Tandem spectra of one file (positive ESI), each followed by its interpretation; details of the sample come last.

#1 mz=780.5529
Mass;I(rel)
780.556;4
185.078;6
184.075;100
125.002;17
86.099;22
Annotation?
Level 3: PC 36:5 | C44H78NO8P | [M+H]+. Only the total of carbons and double bonds is known. Eluted at 301 s.
Peak assignments: 184.075 C12H10NO+; 780.556 precursor

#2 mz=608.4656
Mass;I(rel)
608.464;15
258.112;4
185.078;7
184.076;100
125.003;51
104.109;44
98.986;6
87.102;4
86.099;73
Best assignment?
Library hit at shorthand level: LPC 24:0 | C32H66NO7P | [M+H]+. Class: lysophosphatidylcholine. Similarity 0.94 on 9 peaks. Eluted at 238 s.
Peak assignments: 98.986 H4O4P+; 184.076 C12H10NO+; 608.464 precursor

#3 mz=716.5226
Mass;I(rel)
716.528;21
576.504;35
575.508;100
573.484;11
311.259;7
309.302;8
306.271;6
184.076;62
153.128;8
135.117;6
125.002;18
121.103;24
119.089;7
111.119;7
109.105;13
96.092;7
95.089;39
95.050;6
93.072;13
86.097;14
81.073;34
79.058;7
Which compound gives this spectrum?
Ion formula C39H75NO8P+; adduct and structure open. Likely class: Glycerophospholipids. Estimated probability 1.00. Eluted at 325 s.
Peak assignments: 86.097 C5H12N+; 95.050 C6H7O+; 135.117 C10H15+; 153.128 C10H17O+; 184.076 C12H10NO+; 311.259 C19H35O3+; 575.508 C37H67O4+; 716.528 precursor

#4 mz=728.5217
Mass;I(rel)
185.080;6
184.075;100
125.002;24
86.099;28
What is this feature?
Level 3: PC 32:3 | C40H74NO8P | [M+H]+. Eluted at 288 s.

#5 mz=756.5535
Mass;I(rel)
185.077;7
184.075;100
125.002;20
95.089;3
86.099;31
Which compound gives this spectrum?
Lipid PC 34:3 (C42H78NO8P, [M+H]+); chains and positions are not fixed. Estimated probability 0.96. Eluted at 325 s.
Peak assignments: 184.075 C12H10NO+

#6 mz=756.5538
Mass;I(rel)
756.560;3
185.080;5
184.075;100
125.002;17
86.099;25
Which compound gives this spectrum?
PC 34:3, C42H78NO8P, [M+H]+; phosphatidylcholine by its class-specific fragments. Eluted at 301 s.

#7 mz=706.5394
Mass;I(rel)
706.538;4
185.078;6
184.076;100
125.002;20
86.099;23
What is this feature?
phosphatidylcholine; PC 30:0; C38H76NO8P; [M+H]+. Eluted at 319 s.
Peak assignments: 184.076 C12H10NO+; 706.538 precursor

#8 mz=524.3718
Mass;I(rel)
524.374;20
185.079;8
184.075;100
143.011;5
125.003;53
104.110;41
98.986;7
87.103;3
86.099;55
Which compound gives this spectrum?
[M+H]+ of LPC 18:0, C26H54NO7P; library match, given at the level the spectrum supports. Alternative with the same formula: LPC 18:0 or its isomer PC O-18:0. Eluted at 178 s.
Peak assignments: 143.011 C2H8O5P+; 524.374 precursor

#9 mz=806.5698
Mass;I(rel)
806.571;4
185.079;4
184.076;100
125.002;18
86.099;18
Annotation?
Fragments are those of a phosphatidylcholine. Mass fits PC 38:6, C46H80NO8P, as [M+H]+. Only the total of carbons and double bonds is known. Eluted at 306 s.
Peak assignments: 184.076 C12H10NO+

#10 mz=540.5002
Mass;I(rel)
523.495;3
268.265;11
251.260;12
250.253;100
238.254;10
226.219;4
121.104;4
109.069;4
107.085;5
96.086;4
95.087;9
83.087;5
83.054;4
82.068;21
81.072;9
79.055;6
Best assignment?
Ion formula C33H66NO4+; adduct and structure open. Estimated probability 1.00. Eluted at 309 s.
Peak assignments: 79.055 C6H7+; 83.087 C6H11+; 107.085 C8H11+; 238.254 C16H32N+; 250.253 C17H32N+; 268.265 C17H34NO+

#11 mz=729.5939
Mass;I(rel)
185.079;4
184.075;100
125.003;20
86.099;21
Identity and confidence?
sphingomyelin; SM 36:2;O2; C41H81N2O6P; [M+H]+. Sum composition; the individual chains are not resolved. Eluted at 290 s.
Peak assignments: 184.075 C12H10NO+

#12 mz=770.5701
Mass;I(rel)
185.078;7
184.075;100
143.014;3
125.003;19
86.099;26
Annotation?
Ion formula C43H81NO8P+; adduct and structure open. Estimated probability 1.00. Eluted at 324 s.
Peak assignments: 184.075 C12H10NO+

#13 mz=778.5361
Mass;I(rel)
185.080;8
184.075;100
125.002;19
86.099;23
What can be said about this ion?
Level 3: PC 36:6 | C44H76NO8P | [M+H]+. Sum composition; the individual chains are not resolved. Eluted at 283 s.
Peak assignments: 184.075 C12H10NO+

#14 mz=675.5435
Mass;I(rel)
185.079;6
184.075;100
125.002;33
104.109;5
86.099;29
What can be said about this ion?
Fragments are those of a sphingomyelin. Mass fits SM 32:1;O2, C37H75N2O6P, as [M+H]+. Sum composition; the individual chains are not resolved. Eluted at 246 s.
Peak assignments: 184.075 C12H10NO+

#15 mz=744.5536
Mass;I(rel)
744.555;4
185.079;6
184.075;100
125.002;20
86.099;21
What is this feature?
Ion formula C41H79NO8P+; adduct and structure open. Likely class: Glycerophospholipids. Estimated probability 0.99. Eluted at 313 s.
Peak assignments: 184.075 C12H10NO+; 744.555 precursor

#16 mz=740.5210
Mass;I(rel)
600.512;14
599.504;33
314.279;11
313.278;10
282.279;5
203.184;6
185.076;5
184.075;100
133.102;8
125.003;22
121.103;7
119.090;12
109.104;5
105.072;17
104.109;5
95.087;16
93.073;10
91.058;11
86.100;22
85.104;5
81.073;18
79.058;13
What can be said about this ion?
Ion formula C41H75NO8P+; adduct and structure open. Likely class: Glycerophospholipids. Estimated probability 1.00. Eluted at 324 s.
Peak assignments: 133.102 C10H13+; 282.279 C18H36NO+; 599.504 C39H67O4+; 600.512 C35H71NO4P+

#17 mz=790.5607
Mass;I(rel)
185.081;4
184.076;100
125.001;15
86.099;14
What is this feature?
Ion C42H81NO10P+, likely [M+H]+ of C42H80NO10P; structure open. Estimated probability 0.93. Eluted at 249 s.
Peak assignments: 125.001 C2H6O4P+; 184.076 C12H10NO+

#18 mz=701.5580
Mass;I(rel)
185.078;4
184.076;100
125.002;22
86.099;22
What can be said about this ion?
[M+H]+ of SM 34:2;O2, C39H77N2O6P (rule-based lipid annotation). Eluted at 253 s.
Peak assignments: 184.076 C12H10NO+

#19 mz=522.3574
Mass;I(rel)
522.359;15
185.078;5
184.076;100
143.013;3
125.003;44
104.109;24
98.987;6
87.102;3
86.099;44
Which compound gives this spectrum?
Ion formula C26H53NO7P+; adduct and structure open. Likely class: Glycerophospholipids. Estimated probability 1.00. Eluted at 168 s.
Peak assignments: 184.076 C12H10NO+; 522.359 precursor

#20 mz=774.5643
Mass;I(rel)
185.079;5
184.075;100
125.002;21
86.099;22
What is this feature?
Ion formula C42H81NO9P+; adduct and structure open. Likely class: Glycerophospholipids. Estimated probability 0.95. Eluted at 285 s.
Peak assignments: 184.075 C12H10NO+

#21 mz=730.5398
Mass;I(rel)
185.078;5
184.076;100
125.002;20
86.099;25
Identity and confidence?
[M+H]+ of PC 32:2, C40H76NO8P (rule-based lipid annotation). Sum composition; the individual chains are not resolved. Eluted at 293 s.
Peak assignments: 184.076 C12H10NO+

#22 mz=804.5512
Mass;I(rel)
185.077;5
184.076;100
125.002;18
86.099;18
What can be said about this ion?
Fragments are those of a phosphatidylcholine. Mass fits PC 38:7, C46H78NO8P, as [M+H]+. Only the total of carbons and double bonds is known. Eluted at 290 s.
Peak assignments: 184.076 C12H10NO+

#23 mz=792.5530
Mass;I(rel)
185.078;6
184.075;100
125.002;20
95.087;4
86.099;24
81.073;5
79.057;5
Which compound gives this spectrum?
Formula only (level 4): ion C45H79NO8P+; adduct uncertain. Eluted at 305 s.

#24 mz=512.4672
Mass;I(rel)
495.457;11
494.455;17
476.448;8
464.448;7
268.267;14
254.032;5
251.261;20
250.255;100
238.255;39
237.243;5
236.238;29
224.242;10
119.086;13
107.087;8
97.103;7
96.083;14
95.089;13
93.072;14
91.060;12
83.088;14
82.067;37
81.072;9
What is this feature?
Ion formula C31H62NO4+; adduct and structure open. Estimated probability 0.93. Eluted at 293 s.
Peak assignments: 107.087 C8H11+; 119.086 C9H11+; 236.238 C16H30N+; 238.255 C16H32N+; 250.255 C17H32N+; 464.448 C30H58NO2+ (loss of CH4O2); 476.448 C31H58NO2+ (loss of 2 H2O); 494.455 C31H60NO3+ (loss of H2O)

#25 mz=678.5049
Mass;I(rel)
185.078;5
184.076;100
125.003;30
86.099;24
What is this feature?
Level 3: PC 28:0 | C36H72NO8P | [M+H]+. Sum composition; the individual chains are not resolved. Eluted at 279 s.
Peak assignments: 184.076 C12H10NO+

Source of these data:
Species: Mus musculus
Mass spectrometer: maXis
Material: ear tissue
Title: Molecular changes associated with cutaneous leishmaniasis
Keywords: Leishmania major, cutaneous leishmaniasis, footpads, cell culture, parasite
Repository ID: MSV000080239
